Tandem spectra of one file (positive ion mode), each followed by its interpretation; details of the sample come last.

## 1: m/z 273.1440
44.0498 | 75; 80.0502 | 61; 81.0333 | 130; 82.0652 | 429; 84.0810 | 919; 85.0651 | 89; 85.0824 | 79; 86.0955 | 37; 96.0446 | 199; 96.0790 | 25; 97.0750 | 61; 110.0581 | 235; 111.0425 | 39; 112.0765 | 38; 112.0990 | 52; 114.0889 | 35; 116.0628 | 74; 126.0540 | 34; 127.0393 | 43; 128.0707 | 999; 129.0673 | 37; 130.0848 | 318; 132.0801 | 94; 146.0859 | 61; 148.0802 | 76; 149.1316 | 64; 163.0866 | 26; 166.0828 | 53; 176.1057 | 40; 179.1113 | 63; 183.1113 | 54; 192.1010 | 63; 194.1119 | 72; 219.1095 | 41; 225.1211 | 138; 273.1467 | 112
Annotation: The ion is C12H21N2O5+. Class: Carboxylic acids and derivatives. Retention time: 3634 s.
Peak formulas, by exact mass: 44.0498 = C2H6N+ | 80.0502 = C5H6N+ | 81.0333 = C5H5O+ | 82.0652 = C5H8N+ | 84.0810 = C5H10N+ | 85.0651 = C5H9O+ | 96.0446 = C5H6NO+ | 97.0750 = C5H9N2+ | 127.0393 = C6H7O3+ | 128.0707 = C6H10NO2+ | 132.0801 = C9H10N+ | 149.1316 = C11H17+ | 192.1010 = C11H14NO2+ (loss of CH7NO3) | 273.1467 = C12H21N2O5+ precursor

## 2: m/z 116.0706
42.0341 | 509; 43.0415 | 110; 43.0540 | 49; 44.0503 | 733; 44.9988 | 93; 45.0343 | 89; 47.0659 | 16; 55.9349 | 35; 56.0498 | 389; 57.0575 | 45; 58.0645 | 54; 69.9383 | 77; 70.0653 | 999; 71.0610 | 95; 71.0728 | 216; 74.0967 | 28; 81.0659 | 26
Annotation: Level 3: related to the [M+H]+ ion of Dimethylglycine, CN(C)CC(=O)O, with +C (+12.0000 Da). 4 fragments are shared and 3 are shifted. Formula C5H9NO2, [M+H]+. The link is tentative. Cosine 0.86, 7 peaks. Retention time: 3674 s.
Peak formulas, by exact mass: 42.0341 = C2H4N+ (loss of C3H6O2) | 44.0503 = C2H6N+ (loss of C3H4O2) | 56.0498 = C3H6N+ (loss of C2H4O2) | 58.0645 = C3H8N+ (loss of C2H2O2) | 70.0653 = C4H8N+ (loss of CH2O2)

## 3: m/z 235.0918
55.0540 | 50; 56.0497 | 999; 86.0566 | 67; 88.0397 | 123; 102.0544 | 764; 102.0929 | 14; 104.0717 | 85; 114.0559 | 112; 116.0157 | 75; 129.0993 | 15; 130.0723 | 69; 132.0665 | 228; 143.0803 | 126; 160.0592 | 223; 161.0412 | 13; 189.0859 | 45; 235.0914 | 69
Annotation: C8H15N2O6+; most likely C8H14N2O6 as [M+H]+. No structure assigned. Class: Carboxylic acids and derivatives. Retention time: 3704 s.
Structure candidates for C8H14N2O6 [M+H]+, most likely first: Ethylenediaminetriacetic acid, O=C(O)CNCCN(CC(=O)O)CC(=O)O 0.54 | not listed 0.46
Peak formulas, by exact mass: 55.0540 = C4H7+ | 56.0497 = C3H6N+ | 88.0397 = C3H6NO2+ | 102.0544 = C4H8NO2+ | 189.0859 = C7H13N2O4+ (loss of CH2O2) | 235.0914 = C8H15N2O6+ precursor

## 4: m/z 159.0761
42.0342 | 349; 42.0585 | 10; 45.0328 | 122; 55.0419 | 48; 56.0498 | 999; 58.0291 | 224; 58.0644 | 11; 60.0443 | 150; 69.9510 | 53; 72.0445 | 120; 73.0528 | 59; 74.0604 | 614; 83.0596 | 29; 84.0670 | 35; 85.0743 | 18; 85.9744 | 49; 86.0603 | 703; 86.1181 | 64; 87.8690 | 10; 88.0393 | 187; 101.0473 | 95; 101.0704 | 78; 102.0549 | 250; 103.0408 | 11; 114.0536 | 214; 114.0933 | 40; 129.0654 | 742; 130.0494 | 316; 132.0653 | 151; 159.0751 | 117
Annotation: The ion is C6H11N2O3+. Class: Carboxylic acids and derivatives. Retention time: 3750 s.
Structure candidates for C6H10N2O3 [M+H]+, most likely first: 2-[cyanomethyl(2-hydroxyethyl)amino]acetic acid, N#CCN(CCO)CC(=O)O 0.13 | not listed 0.87
Peak formulas, by exact mass: 42.0342 = C2H4N+ | 45.0328 = C2H5O+ | 56.0498 = C3H6N+ | 58.0291 = C2H4NO+ | 60.0443 = C2H6NO+ (loss of C4H5NO2) | 72.0445 = C3H6NO+ (loss of C3H5NO2) | 74.0604 = C3H8NO+ (loss of C3H3NO2) | 86.0603 = C4H8NO+ (loss of C2H3NO2) | 88.0393 = C3H6NO2+ (loss of C3H5NO) | 101.0704 = C4H9N2O+ (loss of C2H2O2) | 102.0549 = C4H8NO2+ (loss of C2H3NO) | 129.0654 = C5H9N2O2+ (loss of CH2O) | 130.0494 = C5H8NO3+ (loss of CH3N) | 132.0653 = C5H10NO3+ (loss of HCN) | 159.0751 = C6H11N2O3+ precursor

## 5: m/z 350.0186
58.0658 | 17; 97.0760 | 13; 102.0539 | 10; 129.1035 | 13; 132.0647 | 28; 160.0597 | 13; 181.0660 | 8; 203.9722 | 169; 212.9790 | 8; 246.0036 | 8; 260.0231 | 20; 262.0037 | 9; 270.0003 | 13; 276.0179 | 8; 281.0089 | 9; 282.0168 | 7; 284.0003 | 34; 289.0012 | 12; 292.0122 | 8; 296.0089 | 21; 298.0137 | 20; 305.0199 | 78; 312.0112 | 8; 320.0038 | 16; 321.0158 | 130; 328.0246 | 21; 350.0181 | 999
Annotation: Ion C8H11ClF2N3O8+; neutral C8H10ClF2N3O8, RDBE 4; structure open. Retention time: 3817 s.
Peak formulas, by exact mass: 58.0658 = C3H8N+ | 97.0760 = C5H9N2+ | 102.0539 = C4H8NO2+ | 132.0647 = C5H10NO3+ | 160.0597 = C6H10NO4+ | 181.0660 = C7H11F2O3+ | 260.0231 = C6H9ClF2N3O4+ (loss of C2H2O4) | 270.0003 = C7H9ClNO8+ (loss of CH2F2N2) | 276.0179 = C6H9ClF2N3O5+ (loss of C2H2O3) | 292.0122 = C6H9ClF2N3O6+ (loss of C2H2O2) | 305.0199 = C7H11ClFN2O8+ (loss of CFN) | 350.0181 = C8H11ClF2N3O8+ precursor

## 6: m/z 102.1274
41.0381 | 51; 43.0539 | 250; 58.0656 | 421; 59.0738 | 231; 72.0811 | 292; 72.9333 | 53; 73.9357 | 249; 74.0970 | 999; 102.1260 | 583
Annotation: C6H15N, [M+H]+: hexylamine or an isomer (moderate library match). C(N)CCCCC. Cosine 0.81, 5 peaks. Retention time: 3851 s.
Peak formulas, by exact mass: 41.0381 = C3H5+ (loss of C3H11N) | 43.0539 = C3H7+ (loss of C3H9N) | 58.0656 = C3H8N+ (loss of C3H8) | 72.0811 = C4H10N+ (loss of C2H6) | 74.0970 = C4H12N+ (loss of C2H4)

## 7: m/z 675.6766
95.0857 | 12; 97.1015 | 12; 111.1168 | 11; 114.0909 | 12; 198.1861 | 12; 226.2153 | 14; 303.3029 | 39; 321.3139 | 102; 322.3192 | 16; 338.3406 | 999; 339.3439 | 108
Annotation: The ion is C44H87N2O2+. Class: Fatty Acyls. Retention time: 6130 s.
Peak formulas, by exact mass: 321.3139 = C22H41O+ | 338.3406 = C22H44NO+

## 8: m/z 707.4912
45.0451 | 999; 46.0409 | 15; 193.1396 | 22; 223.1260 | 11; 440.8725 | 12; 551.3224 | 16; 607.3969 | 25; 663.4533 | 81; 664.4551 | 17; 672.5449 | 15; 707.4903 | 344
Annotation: Not annotated. Retention time: 6139 s.

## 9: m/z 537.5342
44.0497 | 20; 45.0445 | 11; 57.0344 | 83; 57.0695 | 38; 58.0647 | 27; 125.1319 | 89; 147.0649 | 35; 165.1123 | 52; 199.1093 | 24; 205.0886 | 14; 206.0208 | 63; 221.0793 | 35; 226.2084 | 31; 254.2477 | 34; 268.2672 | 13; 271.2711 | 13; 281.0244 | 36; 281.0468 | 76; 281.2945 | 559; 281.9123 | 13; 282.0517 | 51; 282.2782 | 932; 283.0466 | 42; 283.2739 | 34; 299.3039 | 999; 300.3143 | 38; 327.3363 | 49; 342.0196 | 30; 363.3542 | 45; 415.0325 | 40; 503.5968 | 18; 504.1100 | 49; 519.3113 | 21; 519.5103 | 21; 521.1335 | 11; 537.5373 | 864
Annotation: C34H69N2O2+; most likely C34H68N2O2 as [M+H]+. No structure assigned. Retention time: 6141 s.
Structure candidates for C34H68N2O2 [M+H]+, most likely first: N-[2-(hexadecanoylamino)ethyl]hexadecanamide, CCCCCCCCCCCCCCCC(=O)NCCNC(=O)CCCCCCCCCCCCCCC 0.55 | not listed 0.45
Peak formulas, by exact mass: 57.0344 = C3H5O+ | 125.1319 = C9H17+ | 281.2945 = C18H37N2+ | 282.2782 = C18H36NO+ | 299.3039 = C18H39N2O+ | 327.3363 = C20H43N2O+ | 537.5373 = C34H69N2O2+ precursor

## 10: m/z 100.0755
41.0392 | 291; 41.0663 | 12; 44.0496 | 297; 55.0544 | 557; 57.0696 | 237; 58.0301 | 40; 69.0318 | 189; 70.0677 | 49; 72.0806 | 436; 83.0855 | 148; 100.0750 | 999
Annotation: The ion is C5H10NO+. Retention time: 6278 s.
Peak formulas, by exact mass: 41.0392 = C3H5+ (loss of C2H5NO) | 44.0496 = C2H6N+ (loss of C3H4O) | 55.0544 = C4H7+ (loss of CH3NO) | 57.0696 = C4H9+ (loss of HNCO) | 72.0806 = C4H10N+ (loss of CO) | 100.0750 = C5H10NO+ precursor

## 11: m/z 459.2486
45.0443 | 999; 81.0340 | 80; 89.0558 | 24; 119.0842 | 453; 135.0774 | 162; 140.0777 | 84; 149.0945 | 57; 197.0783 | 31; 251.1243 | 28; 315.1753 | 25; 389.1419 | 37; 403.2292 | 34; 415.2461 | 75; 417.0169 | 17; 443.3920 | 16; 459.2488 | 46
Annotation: Unassigned. Retention time: 6428 s.

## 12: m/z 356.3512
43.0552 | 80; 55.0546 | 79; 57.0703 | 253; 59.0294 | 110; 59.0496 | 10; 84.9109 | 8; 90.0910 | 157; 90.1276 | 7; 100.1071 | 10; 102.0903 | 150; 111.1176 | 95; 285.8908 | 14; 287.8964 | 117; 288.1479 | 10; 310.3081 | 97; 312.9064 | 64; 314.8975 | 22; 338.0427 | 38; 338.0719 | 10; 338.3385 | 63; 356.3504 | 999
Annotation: The ion is C22H46NO2+. Retention time: 6593 s.
Structure candidates for C22H45NO2 [M+H]+, most likely first: CCCCCCCCCCCCCCC(O)C(C)NC(=O)C(C)(C)C 0.11 | N-(4-hydroxybutyl)octadecanamide, CCCCCCCCCCCCCCCCCC(=O)NCCCCO 0.04 | not listed 0.85
Peak formulas, by exact mass: 43.0552 = C3H7+ | 55.0546 = C4H7+ | 57.0703 = C4H9+ | 90.0910 = C4H12NO+ | 102.0903 = C5H12NO+ | 111.1176 = C8H15+ | 356.3504 = C22H46NO2+ precursor

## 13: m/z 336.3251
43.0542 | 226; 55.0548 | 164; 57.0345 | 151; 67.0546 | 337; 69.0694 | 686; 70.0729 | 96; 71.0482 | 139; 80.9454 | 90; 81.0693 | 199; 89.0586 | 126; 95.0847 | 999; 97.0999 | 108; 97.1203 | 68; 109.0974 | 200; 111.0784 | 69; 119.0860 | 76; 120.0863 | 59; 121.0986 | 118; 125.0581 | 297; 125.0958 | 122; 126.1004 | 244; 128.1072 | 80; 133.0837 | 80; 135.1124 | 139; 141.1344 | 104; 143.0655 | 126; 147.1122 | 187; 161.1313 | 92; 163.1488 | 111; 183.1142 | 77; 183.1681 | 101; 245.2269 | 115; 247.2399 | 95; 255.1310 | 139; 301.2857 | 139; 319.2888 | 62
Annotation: The ion is C22H42NO+. Retention time: 6593 s.
Peak formulas, by exact mass: 43.0542 = C3H7+ | 55.0548 = C4H7+ | 57.0345 = C3H5O+ | 67.0546 = C5H7+ | 69.0694 = C5H9+ | 71.0482 = C4H7O+ | 81.0693 = C6H9+ | 95.0847 = C7H11+ | 119.0860 = C9H11+ | 125.0958 = C8H13O+ | 161.1313 = C12H17+ | 163.1488 = C12H19+

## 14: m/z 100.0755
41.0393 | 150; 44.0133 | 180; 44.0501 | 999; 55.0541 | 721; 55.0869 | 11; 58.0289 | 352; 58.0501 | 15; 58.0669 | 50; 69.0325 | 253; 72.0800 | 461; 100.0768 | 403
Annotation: C5H10NO+; most likely C5H9NO as [M+H]+. No structure assigned. Retention time: 6663 s.
Peak formulas, by exact mass: 41.0393 = C3H5+ (loss of C2H5NO) | 44.0133 = CH2NO+ (loss of C4H8) | 44.0501 = C2H6N+ (loss of C3H4O) | 55.0541 = C4H7+ (loss of CH3NO) | 58.0289 = C2H4NO+ (loss of C3H6) | 69.0325 = C4H5O+ (loss of CH5N) | 72.0800 = C4H10N+ (loss of CO)

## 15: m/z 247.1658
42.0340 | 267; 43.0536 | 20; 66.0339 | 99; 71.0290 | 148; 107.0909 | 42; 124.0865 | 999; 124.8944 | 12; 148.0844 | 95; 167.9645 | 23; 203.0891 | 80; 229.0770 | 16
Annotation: The ion is C12H19N6+. Retention time: 6696 s.
Peak formulas, by exact mass: 42.0340 = C2H4N+ | 66.0339 = C4H4N+ | 124.0865 = C6H10N3+

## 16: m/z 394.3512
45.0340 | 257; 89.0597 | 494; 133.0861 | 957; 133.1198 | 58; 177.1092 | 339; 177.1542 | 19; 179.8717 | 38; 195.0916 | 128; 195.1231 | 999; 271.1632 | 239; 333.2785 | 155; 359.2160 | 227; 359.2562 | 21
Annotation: C21H48NO5+; most likely C21H44O5 as [M+NH4]+. No structure assigned. Class: Organooxygen compounds. Retention time: 7177 s.
Structure candidates for C21H44O5 [M+NH4]+, most likely first: 2-[2-[2-(2-tridecoxyethoxy)ethoxy]ethoxy]ethanol, CCCCCCCCCCCCCOCCOCCOCCOCCO 0.16 | CCCCCCCCCCCC(C)OCCOCCOCCOCCO (in silico) 0.03 | not listed 0.81
Peak formulas, by exact mass: 45.0340 = C2H5O+ | 195.1231 = C8H19O5+

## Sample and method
Species: Homo sapiens
Mass spectrometer: 6545 Q-TOF LC/MS
Dose: 20 uL injection
Study: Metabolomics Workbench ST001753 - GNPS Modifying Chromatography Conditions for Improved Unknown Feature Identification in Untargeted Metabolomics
